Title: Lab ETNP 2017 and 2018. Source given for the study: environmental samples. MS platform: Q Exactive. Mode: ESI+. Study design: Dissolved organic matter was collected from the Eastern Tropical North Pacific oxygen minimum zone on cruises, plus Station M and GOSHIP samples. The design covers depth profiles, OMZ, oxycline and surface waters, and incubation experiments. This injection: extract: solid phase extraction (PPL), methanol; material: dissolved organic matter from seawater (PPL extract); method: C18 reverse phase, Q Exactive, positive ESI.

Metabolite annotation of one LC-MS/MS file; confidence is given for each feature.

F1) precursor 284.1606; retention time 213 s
107.085=1 C8H11+; 110.071=3 C5H8N3+; 111.080=1 C7H11O+; 112.087=1 C5H10N3+; 126.103=3 C6H12N3+; 138.066=1 C6H8N3O+; 156.077=3 C6H10N3O2+; 170.093=10 C7H12N3O2+; 204.150=2 C12H18N3+; 222.160=3 C12H20N3O+; 224.103=4 C10H14N3O3+; 224.164=1; 240.134=3 C11H18N3O3+; 240.172=3 C12H22N3O2+; 248.140=7 C13H18N3O2+; 266.104=2; 266.150=26 C13H20N3O3+; 284.161=100 C13H22N3O4+ (precursor)
Interpretation: Best ion formula, uncertain: C13H22N3O4+. Confidence 0.85.

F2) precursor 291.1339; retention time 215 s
93.070=5 C7H9+; 105.070=5 C8H9+; 157.102=9 C12H13+; 159.117=5 C12H15+; 175.112=5 C12H15O+; 185.097=7 C13H13O+; 201.139=10 C13H17N2+; 202.123=7 C13H16NO+; 203.107=5 C13H15O2+; 204.102=5 C12H14NO2+; 228.102=8 C14H14NO2+; 245.126=12; 246.113=25 C14H16NO3+; 263.139=6 C14H19N2O3+; 273.085=6; 273.122=20; 274.107=10 C15H16NO4+; 291.134=100 C15H19N2O4+ (precursor)
Interpretation: The ion is C15H19N2O4+. Confidence 0.98.
Candidates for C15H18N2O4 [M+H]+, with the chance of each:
CC1=C(CCCCCC2=C(C)C(=O)NC2=O)C(=O)NC1=O (in silico) 8%
3-[7-(2,5-dioxopyrrol-3-yl)heptyl]pyrrole-2,5-dione, O=C1C=C(CCCCCCCC2=CC(=O)NC2=O)C(=O)N1 8%
3-[6-(2,5-dioxopyrrol-3-yl)heptyl]pyrrole-2,5-dione, CC(CCCCCC1=CC(=O)NC1=O)C1=CC(=O)NC1=O 5%
none of these 79%

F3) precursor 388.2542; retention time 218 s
87.044=5 C4H7O2+; 89.060=100 C4H9O2+ (*CCOCCO); 107.070=2; 133.086=69 C6H13O3+ (*CCOCCOCCO); 177.112=19 C8H17O4+ (*CCOCCOCCOCCO); 221.139=3; 283.175=4; 307.117=2; 327.202=3; 335.113=4; 353.123=4; 371.228=25 C16H35O9+
Interpretation: Best structure, with high confidence: Octaethylene glycol, OCCOCCOCCOCCOCCOCCOCCOCCO (C16H34O9, [M+NH4]+). Likely class: Organooxygen compounds. Confidence 0.90.
Candidates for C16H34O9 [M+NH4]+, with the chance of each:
Octaethylene glycol, OCCOCCOCCOCCOCCOCCOCCOCCO 90%
none of these 10%

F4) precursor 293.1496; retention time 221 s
123.080=8 C8H11O+; 159.117=5 C12H15+; 175.112=5 C12H15O+; 176.107=6 C11H14NO+; 187.112=5 C13H15O+; 202.123=6 C13H16NO+; 204.139=6 C13H18NO+; 206.081=7 C11H12NO3+; 220.097=14 C12H14NO3+; 229.124=5; 230.118=7 C14H16NO2+; 247.143=7; 248.128=41 C14H18NO3+; 261.123=6 C14H17N2O3+; 265.155=9 C14H21N2O3+; 275.137=19; 276.124=7 C15H18NO4+; 293.150=100 C15H21N2O4+ (precursor)
Interpretation: The ion is C15H21N2O4+. Confidence 0.99.
Candidates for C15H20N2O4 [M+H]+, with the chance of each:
Bripiodionen, CC(C)C1OC(=C2C(=O)C(CC(N)=O)N=C2O)C=CC1C 6%
Epiderstatin, CC1CC(C)C(O)=NC1=CC(=O)CC1CC(=O)N=C(O)C1 5%
none of these 89%

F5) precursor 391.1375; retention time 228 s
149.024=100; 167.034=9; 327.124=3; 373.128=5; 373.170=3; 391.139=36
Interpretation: No confident match or formula.

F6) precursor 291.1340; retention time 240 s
124.076=8 C7H10NO+; 159.117=4 C12H15+; 162.092=6 C10H12NO+; 173.133=4; 185.097=4 C13H13O+; 199.112=4; 200.107=10 C13H14NO+; 202.123=7 C13H16NO+; 212.107=8 C14H14NO+; 217.098=9 C12H13N2O2+; 227.108=4; 228.102=12 C14H14NO2+; 230.118=8 C14H16NO2+; 245.129=100 C14H17N2O2+; 246.113=16 C14H16NO3+; 273.124=65 C15H17N2O3+; 274.107=35 C15H16NO4+; 291.134=91 C15H19N2O4+ (precursor)
Interpretation: The ion is C15H19N2O4+. Confidence 0.99.

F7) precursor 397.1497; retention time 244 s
210.110=100; 227.107=8 C15H15O2+; 241.124=6; 243.138=7 C16H19O2+; 245.117=7 C15H17O3+; 255.103=7 C16H15O3+; 259.097=7 C15H15O4+; 269.118=8 C17H17O3+; 271.133=7 C17H19O3+; 273.113=7 C16H17O4+; 287.129=10 C17H19O4+; 315.123=13 C18H19O5+; 333.134=13 C18H21O6+; 343.118=8 C19H19O6+; 361.129=11 C19H21O7+; 379.101=8; 379.143=16; 397.154=12 C19H25O9+ (precursor)
Interpretation: The ion is C19H25O9+. Confidence 0.99.

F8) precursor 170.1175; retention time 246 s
79.054=47 C6H7+; 81.070=15 C6H9+; 83.086=66 C6H11+; 86.060=13 C4H8NO+; 93.070=20 C7H9+; 97.101=100 C7H13+; 100.076=7 C5H10NO+; 100.112=13 C6H14N+; 107.086=99 C8H11+; 109.101=10 C8H13+; 117.070=5 C9H9+; 124.112=54 C8H14N+; 125.096=92 C8H13O+; 135.080=42 C9H11O+; 142.123=30 C8H16NO+; 152.107=8 C9H14NO+; 153.091=18 C9H13O2+; 170.118=69 C9H16NO2+ (precursor)
Interpretation: The ion is C9H16NO2+. Confidence 1.00.

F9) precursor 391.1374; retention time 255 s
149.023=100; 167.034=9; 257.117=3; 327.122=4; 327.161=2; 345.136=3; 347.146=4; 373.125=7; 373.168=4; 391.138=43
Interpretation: Unknown.

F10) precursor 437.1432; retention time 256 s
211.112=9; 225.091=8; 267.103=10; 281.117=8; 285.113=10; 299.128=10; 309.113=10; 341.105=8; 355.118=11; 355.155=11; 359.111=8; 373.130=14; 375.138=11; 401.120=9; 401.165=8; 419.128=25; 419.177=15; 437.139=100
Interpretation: Unassigned.

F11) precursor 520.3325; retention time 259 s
87.044=9 C4H7O2+; 89.060=100 C4H9O2+ (*CCOCCO); 107.070=2; 131.070=4 C6H11O3+; 133.086=65 C6H13O3+ (*CCOCCOCCO); 177.112=17 C8H17O4+ (*CCOCCOCCOCCO); 221.138=3 C10H21O5+ (*CCOCCOCCOCCOCCO); 503.307=9 C22H47O12+
Interpretation: [M+NH4]+ of undecaethylene glycol (C22H46O12); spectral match. C(COCCOCCOCCOCCOCCOCCOCCOCCOCCO)OCCO. Compound class: Organooxygen compounds.

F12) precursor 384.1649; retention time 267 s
173.096=15 C12H13O+; 215.106=23 C14H15O2+; 229.123=20 C15H17O2+; 257.118=26 C16H17O3+; 259.134=18 C16H19O3+; 275.129=33 C16H19O4+; 285.113=21 C17H17O4+; 285.149=20; 303.123=51 C17H19O5+; 303.159=17; 313.144=16; 321.134=47 C17H21O6+; 331.118=47 C18H19O6+; 331.155=28; 349.129=100 C18H21O7+; 349.165=32; 367.138=67 C18H23O8+; 367.178=16
Interpretation: Ion C18H26NO8+, likely [M+NH4]+ of C18H22O8; structure open. Confidence 0.95.
